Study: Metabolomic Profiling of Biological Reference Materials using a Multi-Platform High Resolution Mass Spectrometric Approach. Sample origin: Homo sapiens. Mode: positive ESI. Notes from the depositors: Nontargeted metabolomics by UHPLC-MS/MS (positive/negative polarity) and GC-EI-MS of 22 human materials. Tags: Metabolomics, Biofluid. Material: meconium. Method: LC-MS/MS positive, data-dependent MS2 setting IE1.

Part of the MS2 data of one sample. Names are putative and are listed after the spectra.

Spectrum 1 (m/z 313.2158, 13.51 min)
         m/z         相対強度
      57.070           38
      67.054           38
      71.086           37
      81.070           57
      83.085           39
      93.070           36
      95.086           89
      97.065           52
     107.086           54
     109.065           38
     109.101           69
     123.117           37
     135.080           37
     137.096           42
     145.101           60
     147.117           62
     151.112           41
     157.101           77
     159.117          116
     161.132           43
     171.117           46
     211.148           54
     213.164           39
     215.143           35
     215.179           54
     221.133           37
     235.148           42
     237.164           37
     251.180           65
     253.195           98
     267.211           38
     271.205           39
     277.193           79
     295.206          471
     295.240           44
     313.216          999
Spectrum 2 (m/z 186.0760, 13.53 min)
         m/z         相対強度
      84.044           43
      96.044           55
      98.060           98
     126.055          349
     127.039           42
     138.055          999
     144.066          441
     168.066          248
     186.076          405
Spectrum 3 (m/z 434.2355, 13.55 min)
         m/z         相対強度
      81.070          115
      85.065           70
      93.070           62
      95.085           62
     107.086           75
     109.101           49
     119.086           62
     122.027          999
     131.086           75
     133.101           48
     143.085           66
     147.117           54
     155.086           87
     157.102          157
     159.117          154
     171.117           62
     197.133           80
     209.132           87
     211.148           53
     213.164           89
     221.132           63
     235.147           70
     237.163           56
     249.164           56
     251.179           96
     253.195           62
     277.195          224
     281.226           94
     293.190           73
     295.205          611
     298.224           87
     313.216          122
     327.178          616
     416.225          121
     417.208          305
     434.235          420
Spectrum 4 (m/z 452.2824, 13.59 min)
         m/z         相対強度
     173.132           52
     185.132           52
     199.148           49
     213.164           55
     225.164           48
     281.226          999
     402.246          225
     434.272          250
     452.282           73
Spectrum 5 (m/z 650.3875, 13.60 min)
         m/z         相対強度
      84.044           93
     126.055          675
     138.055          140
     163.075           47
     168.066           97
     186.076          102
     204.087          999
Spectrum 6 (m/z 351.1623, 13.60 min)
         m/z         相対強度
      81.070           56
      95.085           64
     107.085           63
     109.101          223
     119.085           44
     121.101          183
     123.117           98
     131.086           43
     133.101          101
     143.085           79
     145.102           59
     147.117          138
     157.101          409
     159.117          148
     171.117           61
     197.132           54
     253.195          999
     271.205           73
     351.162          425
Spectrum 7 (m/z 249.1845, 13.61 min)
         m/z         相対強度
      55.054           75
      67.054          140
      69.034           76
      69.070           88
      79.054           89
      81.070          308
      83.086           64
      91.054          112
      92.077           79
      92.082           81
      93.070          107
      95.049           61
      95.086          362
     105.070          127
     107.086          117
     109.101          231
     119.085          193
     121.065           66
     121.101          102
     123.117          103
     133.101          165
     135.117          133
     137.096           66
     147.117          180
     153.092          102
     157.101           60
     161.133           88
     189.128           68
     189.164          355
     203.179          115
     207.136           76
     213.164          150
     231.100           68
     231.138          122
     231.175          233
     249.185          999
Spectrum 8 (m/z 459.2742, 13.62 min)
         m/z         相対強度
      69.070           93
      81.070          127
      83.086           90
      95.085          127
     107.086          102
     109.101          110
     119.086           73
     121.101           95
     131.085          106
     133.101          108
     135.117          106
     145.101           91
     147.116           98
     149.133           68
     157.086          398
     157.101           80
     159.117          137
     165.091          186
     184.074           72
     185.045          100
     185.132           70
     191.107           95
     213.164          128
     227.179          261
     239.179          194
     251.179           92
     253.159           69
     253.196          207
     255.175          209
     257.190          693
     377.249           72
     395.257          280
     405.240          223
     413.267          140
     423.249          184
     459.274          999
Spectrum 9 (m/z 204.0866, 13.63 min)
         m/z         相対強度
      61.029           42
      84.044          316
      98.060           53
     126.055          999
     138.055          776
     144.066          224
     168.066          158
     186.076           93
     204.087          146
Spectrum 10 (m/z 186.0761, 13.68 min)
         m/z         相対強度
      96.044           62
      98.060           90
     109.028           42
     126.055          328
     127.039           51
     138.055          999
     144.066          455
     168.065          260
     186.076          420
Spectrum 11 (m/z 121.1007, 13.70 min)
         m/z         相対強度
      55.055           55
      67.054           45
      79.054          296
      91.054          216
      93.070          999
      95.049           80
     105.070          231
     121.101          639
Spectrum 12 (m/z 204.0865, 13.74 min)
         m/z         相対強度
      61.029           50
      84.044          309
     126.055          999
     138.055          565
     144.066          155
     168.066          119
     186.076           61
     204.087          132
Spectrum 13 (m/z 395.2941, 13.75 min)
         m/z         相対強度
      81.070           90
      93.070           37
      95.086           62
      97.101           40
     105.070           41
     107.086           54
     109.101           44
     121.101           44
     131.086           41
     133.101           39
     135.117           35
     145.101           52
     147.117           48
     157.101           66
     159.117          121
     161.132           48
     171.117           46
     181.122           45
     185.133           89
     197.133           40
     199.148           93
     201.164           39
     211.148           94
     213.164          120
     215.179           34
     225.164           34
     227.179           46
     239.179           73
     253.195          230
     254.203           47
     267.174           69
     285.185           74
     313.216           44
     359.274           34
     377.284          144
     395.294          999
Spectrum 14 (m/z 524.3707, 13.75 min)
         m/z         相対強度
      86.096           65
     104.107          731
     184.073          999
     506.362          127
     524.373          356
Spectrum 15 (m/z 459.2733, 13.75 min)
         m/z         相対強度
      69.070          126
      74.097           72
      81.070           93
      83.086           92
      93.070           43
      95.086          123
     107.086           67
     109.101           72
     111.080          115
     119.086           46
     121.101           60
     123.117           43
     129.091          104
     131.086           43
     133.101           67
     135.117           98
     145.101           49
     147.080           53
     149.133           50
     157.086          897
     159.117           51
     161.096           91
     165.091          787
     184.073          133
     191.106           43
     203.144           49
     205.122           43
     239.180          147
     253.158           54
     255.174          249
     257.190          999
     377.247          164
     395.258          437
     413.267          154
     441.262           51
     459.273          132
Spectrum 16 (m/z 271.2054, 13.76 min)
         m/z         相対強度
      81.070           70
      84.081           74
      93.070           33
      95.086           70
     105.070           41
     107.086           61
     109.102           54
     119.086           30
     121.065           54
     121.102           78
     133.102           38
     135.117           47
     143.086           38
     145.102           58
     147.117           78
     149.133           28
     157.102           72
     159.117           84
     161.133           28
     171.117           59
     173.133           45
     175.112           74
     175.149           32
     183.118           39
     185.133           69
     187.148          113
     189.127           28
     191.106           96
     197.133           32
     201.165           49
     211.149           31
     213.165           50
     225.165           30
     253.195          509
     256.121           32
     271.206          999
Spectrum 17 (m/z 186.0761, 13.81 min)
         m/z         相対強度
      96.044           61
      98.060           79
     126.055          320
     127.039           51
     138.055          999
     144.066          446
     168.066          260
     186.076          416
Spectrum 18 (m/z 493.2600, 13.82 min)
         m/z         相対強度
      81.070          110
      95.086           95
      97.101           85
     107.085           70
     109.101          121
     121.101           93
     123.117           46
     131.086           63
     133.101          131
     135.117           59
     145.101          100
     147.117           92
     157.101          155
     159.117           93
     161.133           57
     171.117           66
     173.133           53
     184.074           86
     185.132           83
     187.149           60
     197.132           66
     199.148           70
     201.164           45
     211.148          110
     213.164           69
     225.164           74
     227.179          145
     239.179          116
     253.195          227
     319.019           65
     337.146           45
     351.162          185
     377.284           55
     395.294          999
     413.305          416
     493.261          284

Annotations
1 (313.2158): Composition C21H29O2+; not identified further.
Assigned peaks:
57.070 C4H9+
67.054 C5H7+
71.086 C5H11+
81.070 C6H9+
83.085 C6H11+
93.070 C7H9+
95.086 C7H11+
97.065 C6H9O+
107.086 C8H11+
109.065 C7H9O+
109.101 C8H13+
123.117 C9H15+ (loss of C12H14O2)
135.080 C9H11O+ (loss of C12H18O)
137.096 C9H13O+ (loss of C12H16O)
145.101 C11H13+ (loss of C10H16O2)
147.117 C11H15+ (loss of C10H14O2)
151.112 C10H15O+ (loss of C11H14O)
157.101 C12H13+ (loss of C9H16O2)
159.117 C12H15+ (loss of C9H14O2)
161.132 C12H17+ (loss of C9H12O2)
171.117 C13H15+ (loss of C8H14O2)
211.148 C16H19+ (loss of C5H10O2)
213.164 C16H21+ (loss of C5H8O2)
215.143 C15H19O+ (loss of C6H10O)
215.179 C16H23+ (loss of C5H6O2)
235.148 C18H19+ (loss of C3H10O2)
237.164 C18H21+ (loss of C3H8O2)
251.180 C19H23+ (loss of C2H6O2)
253.195 C19H25+ (loss of C2H4O2)
267.211 C20H27+ (loss of CH2O2)
271.205 C19H27O+ (loss of C2H2O)
295.206 C21H27O+ (loss of H2O)
313.216 precursor
Possible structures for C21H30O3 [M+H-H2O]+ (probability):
16,17-Epoxypregnenolone, CC(=O)C12OC1CC1C3CC=C4CC(O)CCC4(C)C3CCC12C: 4%
CC(=O)C1=CCC2(O)C3CC=C4CC(O)CCC4(C)C3CCC12C: 3%
tupipregnenolone, CC(=O)C1=CCC2C3CC=C4CC(O)CC(O)C4(C)C3CCC12C: 3%
CC(=O)C12CC3C4CC=C5CC(O)CCC5(C)C4CCC3(C)C1O2: 3%
not listed: 87%
2 (186.0760): Composition C8H12NO4+; not identified further.
Assigned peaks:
84.044 C4H6NO+ (loss of C4H6O3)
96.044 C5H6NO+ (loss of C3H6O3)
98.060 C5H8NO+ (loss of C3H4O3)
126.055 C6H8NO2+ (loss of C2H4O2)
127.039 C6H7O3+ (loss of C2H5NO)
138.055 C7H8NO2+ (loss of CH4O2)
144.066 C6H10NO3+ (loss of C2H2O)
168.066 C8H10NO3+ (loss of H2O)
186.076 precursor
3 (434.2355): Composition C24H36NO4S+; not identified further.
Assigned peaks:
81.070 C6H9+
85.065 C5H9O+
93.070 C7H9+
95.085 C7H11+
107.086 C8H11+
109.101 C8H13+
119.086 C9H11+
122.027 C3H8NO2S+
131.086 C10H11+
133.101 C10H13+
143.085 C11H11+
147.117 C11H15+
155.086 C12H11+
157.102 C12H13+
159.117 C12H15+
171.117 C13H15+
197.133 C15H17+
209.132 C16H17+
211.148 C16H19+
213.164 C16H21+
221.132 C17H17+
235.147 C18H19+ (loss of C6H17NO4S)
237.163 C18H21+ (loss of C6H15NO4S)
249.164 C19H21+ (loss of C5H15NO4S)
251.179 C19H23+ (loss of C5H13NO4S)
253.195 C19H25+ (loss of C5H11NO4S)
277.195 C21H25+ (loss of C3H11NO4S)
281.226 C21H29+ (loss of C3H7NO4S)
293.190 C21H25O+ (loss of C3H11NO3S)
295.205 C21H27O+ (loss of C3H9NO3S)
313.216 C21H29O2+ (loss of C3H7NO2S)
327.178 C21H27OS+ (loss of C3H9NO3)
416.225 C24H34NO3S+ (loss of H2O)
417.208 C24H33O4S+ (loss of NH3)
434.235 precursor
4 (452.2824): Composition C25H42NO4S+; not identified further.
Assigned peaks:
173.132 C13H17+
185.132 C14H17+
199.148 C15H19+
213.164 C16H21+
225.164 C17H21+
281.226 C21H29+ (loss of C4H13NO4S)
402.246 C24H36NO2S+ (loss of CH6O2)
434.272 C25H40NO3S+ (loss of H2O)
452.282 precursor
5 (650.3875): Composition C35H56NO10+; not identified further.
Assigned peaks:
84.044 C4H6NO+
126.055 C6H8NO2+
138.055 C7H8NO2+
163.075 C10H11O2+
168.066 C8H10NO3+
186.076 C8H12NO4+
204.087 C8H14NO5+
6 (351.1623): Tentative composition C19H27O4S+.
Assigned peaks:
81.070 C6H9+
95.085 C7H11+
107.085 C8H11+
109.101 C8H13+
119.085 C9H11+
121.101 C9H13+
123.117 C9H15+
131.086 C10H11+
133.101 C10H13+
143.085 C11H11+
145.102 C11H13+
147.117 C11H15+
157.101 C12H13+ (loss of C7H14O4S)
159.117 C12H15+ (loss of C7H12O4S)
171.117 C13H15+ (loss of C6H12O4S)
197.132 C15H17+ (loss of C4H10O4S)
253.195 C19H25+ (loss of H2O4S)
271.205 C19H27O+ (loss of SO3)
351.162 precursor
7 (249.1845): Composition C16H25O2+; not identified further.
Assigned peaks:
55.054 C4H7+ (loss of C12H18O2)
67.054 C5H7+ (loss of C11H18O2)
69.034 C4H5O+ (loss of C12H20O)
69.070 C5H9+ (loss of C11H16O2)
79.054 C6H7+ (loss of C10H18O2)
81.070 C6H9+ (loss of C10H16O2)
83.086 C6H11+ (loss of C10H14O2)
91.054 C7H7+ (loss of C9H18O2)
93.070 C7H9+ (loss of C9H16O2)
95.049 C6H7O+ (loss of C10H18O)
95.086 C7H11+ (loss of C9H14O2)
105.070 C8H9+ (loss of C8H16O2)
107.086 C8H11+ (loss of C8H14O2)
109.101 C8H13+ (loss of C8H12O2)
119.085 C9H11+ (loss of C7H14O2)
121.065 C8H9O+ (loss of C8H16O)
121.101 C9H13+ (loss of C7H12O2)
123.117 C9H15+ (loss of C7H10O2)
133.101 C10H13+ (loss of C6H12O2)
135.117 C10H15+ (loss of C6H10O2)
137.096 C9H13O+ (loss of C7H12O)
147.117 C11H15+ (loss of C5H10O2)
153.092 C9H13O2+ (loss of C7H12)
161.133 C12H17+ (loss of C4H8O2)
189.128 C13H17O+ (loss of C3H8O)
189.164 C14H21+ (loss of C2H4O2)
203.179 C15H23+ (loss of CH2O2)
213.164 C16H21+ (loss of 2 H2O)
231.175 C16H23O+ (loss of H2O)
249.185 precursor
8 (459.2742): Composition C27H39O6+; not identified further.
Assigned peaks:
69.070 C5H9+
81.070 C6H9+
83.086 C6H11+
95.085 C7H11+
107.086 C8H11+
109.101 C8H13+
119.086 C9H11+
121.101 C9H13+
131.085 C10H11+
133.101 C10H13+
135.117 C10H15+
145.101 C11H13+
149.133 C11H17+
157.086 C8H13O3+
157.101 C12H13+
159.117 C12H15+
165.091 C10H13O2+
184.074 C9H12O4+•
185.045 C8H9O5+
185.132 C14H17+
191.107 C12H15O2+
213.164 C16H21+
227.179 C17H23+
239.179 C18H23+
251.179 C19H23+
253.159 C18H21O+
253.196 C19H25+
255.175 C18H23O+
257.190 C18H25O+
395.257 C26H35O3+ (loss of CH2O2 + H2O)
413.267 C26H37O4+ (loss of CH2O2)
459.274 precursor
9 (204.0866): Composition C8H14NO5+; not identified further.
Assigned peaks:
61.029 C2H5O2+ (loss of C6H9NO3)
84.044 C4H6NO+ (loss of C4H8O4)
98.060 C5H8NO+ (loss of C3H6O4)
126.055 C6H8NO2+ (loss of C2H6O3)
138.055 C7H8NO2+ (loss of CH6O3)
144.066 C6H10NO3+ (loss of C2H4O2)
168.066 C8H10NO3+ (loss of 2 H2O)
186.076 C8H12NO4+ (loss of H2O)
204.087 precursor
10 (186.0761): Composition C8H12NO4+; not identified further.
Assigned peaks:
96.044 C5H6NO+ (loss of C3H6O3)
98.060 C5H8NO+ (loss of C3H4O3)
109.028 C6H5O2+ (loss of C2H7NO2)
126.055 C6H8NO2+ (loss of C2H4O2)
127.039 C6H7O3+ (loss of C2H5NO)
138.055 C7H8NO2+ (loss of CH4O2)
144.066 C6H10NO3+ (loss of C2H2O)
168.065 C8H10NO3+ (loss of H2O)
186.076 precursor
Possible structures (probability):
N-acetylglucosamine, CC(=O)NC1C(O)OC(CO)C(O)C1O as [M+H-2H2O]+: 30%
N-Acetyl-D-Mannosamine, CC(=O)NC(C=O)C(O)C(O)C(O)CO as [M+H-2H2O]+: 13%
CC(=O)NC1C2OCC(O2)C(O)C1O as [M+H-H2O]+: 9%
2-Acetamidoglucal, CC(=O)NC1=COC(CO)C(O)C1O as [M+H-H2O]+: 8%
CC(=O)NC1=CC(O)C(CO)OC1O as [M+H-H2O]+: 6%
not listed: 34%
11 (121.1007): Composition C9H13+; not identified further.
Assigned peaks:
55.055 C4H7+ (loss of C5H6)
67.054 C5H7+ (loss of C4H6)
79.054 C6H7+ (loss of C3H6)
91.054 C7H7+ (loss of C2H6)
93.070 C7H9+ (loss of C2H4)
105.070 C8H9+ (loss of CH4)
121.101 precursor
12 (204.0865): Composition C8H14NO5+; not identified further.
Assigned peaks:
61.029 C2H5O2+ (loss of C6H9NO3)
84.044 C4H6NO+ (loss of C4H8O4)
126.055 C6H8NO2+ (loss of C2H6O3)
138.055 C7H8NO2+ (loss of CH6O3)
144.066 C6H10NO3+ (loss of C2H4O2)
168.066 C8H10NO3+ (loss of 2 H2O)
186.076 C8H12NO4+ (loss of H2O)
204.087 precursor
13 (395.2941): Composition C27H39O2+; not identified further. Likely class: Steroids and steroid derivatives.
Assigned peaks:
81.070 C6H9+
93.070 C7H9+
95.086 C7H11+
97.101 C7H13+
105.070 C8H9+
107.086 C8H11+
109.101 C8H13+
121.101 C9H13+
131.086 C10H11+
133.101 C10H13+
135.117 C10H15+
145.101 C11H13+
147.117 C11H15+
157.101 C12H13+
159.117 C12H15+
161.132 C12H17+
171.117 C13H15+
181.122 C11H17O2+
185.133 C14H17+
197.133 C15H17+ (loss of C12H22O2)
199.148 C15H19+ (loss of C12H20O2)
201.164 C15H21+ (loss of C12H18O2)
211.148 C16H19+ (loss of C11H20O2)
213.164 C16H21+ (loss of C11H18O2)
215.179 C16H23+ (loss of C11H16O2)
225.164 C17H21+ (loss of C10H18O2)
227.179 C17H23+ (loss of C10H16O2)
239.179 C18H23+ (loss of C9H16O2)
253.195 C19H25+ (loss of C8H14O2)
254.203 C19H26+•
267.174 C19H23O+ (loss of C8H16O)
285.185 C19H25O2+ (loss of C8H14)
313.216 C21H29O2+ (loss of C6H10)
359.274 C27H35+ (loss of 2 H2O)
377.284 C27H37O+ (loss of H2O)
395.294 precursor
14 (524.3707): Fragments are those of a lysophosphatidylcholine. Mass fits LPC 18:0, C26H54NO7P, as [M+H]+.
Assigned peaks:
86.096 C5H12N+
104.107 C5H14NO+
184.073 C5H15NO4P+
506.362 C26H53NO6P+ (loss of H2O)
524.373 precursor
15 (459.2733): Composition C27H39O6+; not identified further.
Assigned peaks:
69.070 C5H9+
81.070 C6H9+
83.086 C6H11+
93.070 C7H9+
95.086 C7H11+
107.086 C8H11+
109.101 C8H13+
111.080 C7H11O+
119.086 C9H11+
121.101 C9H13+
123.117 C9H15+
129.091 C7H13O2+
131.086 C10H11+
133.101 C10H13+
135.117 C10H15+
145.101 C11H13+
147.080 C10H11O+
149.133 C11H17+
157.086 C8H13O3+
159.117 C12H15+
161.096 C11H13O+
165.091 C10H13O2+
184.073 C9H12O4+•
191.106 C12H15O2+
203.144 C14H19O+
205.122 C13H17O2+
239.180 C18H23+
253.158 C18H21O+
255.174 C18H23O+
257.190 C18H25O+
377.247 C26H33O2+ (loss of CH6O4)
395.258 C26H35O3+ (loss of CH2O2 + H2O)
459.273 precursor
16 (271.2054): The ion is best explained as C19H27O+.
Assigned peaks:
81.070 C6H9+ (loss of C13H18O)
93.070 C7H9+ (loss of C12H18O)
95.086 C7H11+ (loss of C12H16O)
105.070 C8H9+ (loss of C11H18O)
107.086 C8H11+ (loss of C11H16O)
109.102 C8H13+ (loss of C11H14O)
119.086 C9H11+ (loss of C10H16O)
121.065 C8H9O+ (loss of C11H18)
121.102 C9H13+ (loss of C10H14O)
133.102 C10H13+ (loss of C9H14O)
135.117 C10H15+ (loss of C9H12O)
143.086 C11H11+ (loss of C8H16O)
145.102 C11H13+ (loss of C8H14O)
147.117 C11H15+ (loss of C8H12O)
149.133 C11H17+ (loss of C8H10O)
157.102 C12H13+ (loss of C7H14O)
159.117 C12H15+ (loss of C7H12O)
161.133 C12H17+ (loss of C7H10O)
171.117 C13H15+ (loss of C6H12O)
173.133 C13H17+ (loss of C6H10O)
175.112 C12H15O+ (loss of C7H12)
175.149 C13H19+ (loss of C6H8O)
183.118 C14H15+ (loss of C5H12O)
185.133 C14H17+ (loss of C5H10O)
187.148 C14H19+ (loss of C5H8O)
189.127 C13H17O+ (loss of C6H10)
197.133 C15H17+ (loss of C4H10O)
201.165 C15H21+ (loss of C4H6O)
211.149 C16H19+ (loss of C3H8O)
253.195 C19H25+ (loss of H2O)
271.206 precursor
17 (186.0761): Composition C8H12NO4+; not identified further.
Assigned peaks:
96.044 C5H6NO+ (loss of C3H6O3)
98.060 C5H8NO+ (loss of C3H4O3)
126.055 C6H8NO2+ (loss of C2H4O2)
127.039 C6H7O3+ (loss of C2H5NO)
138.055 C7H8NO2+ (loss of CH4O2)
144.066 C6H10NO3+ (loss of C2H2O)
168.066 C8H10NO3+ (loss of H2O)
186.076 precursor
18 (493.2600): Precursor ion composition C27H41O6S+; no structure assigned.
Assigned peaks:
81.070 C6H9+
95.086 C7H11+
97.101 C7H13+
107.085 C8H11+
109.101 C8H13+
121.101 C9H13+
123.117 C9H15+
131.086 C10H11+
133.101 C10H13+
135.117 C10H15+
145.101 C11H13+
147.117 C11H15+
157.101 C12H13+
159.117 C12H15+
161.133 C12H17+
171.117 C13H15+
173.133 C13H17+
185.132 C14H17+
187.149 C14H19+
197.132 C15H17+
199.148 C15H19+
201.164 C15H21+
211.148 C16H19+
213.164 C16H21+
225.164 C17H21+
227.179 C17H23+
239.179 C18H23+
253.195 C19H25+
337.146 C18H25O4S+ (loss of C9H16O2)
351.162 C19H27O4S+ (loss of C8H14O2)
395.294 C27H39O2+ (loss of H2O4S)
413.305 C27H41O3+ (loss of SO3)
493.261 precursor
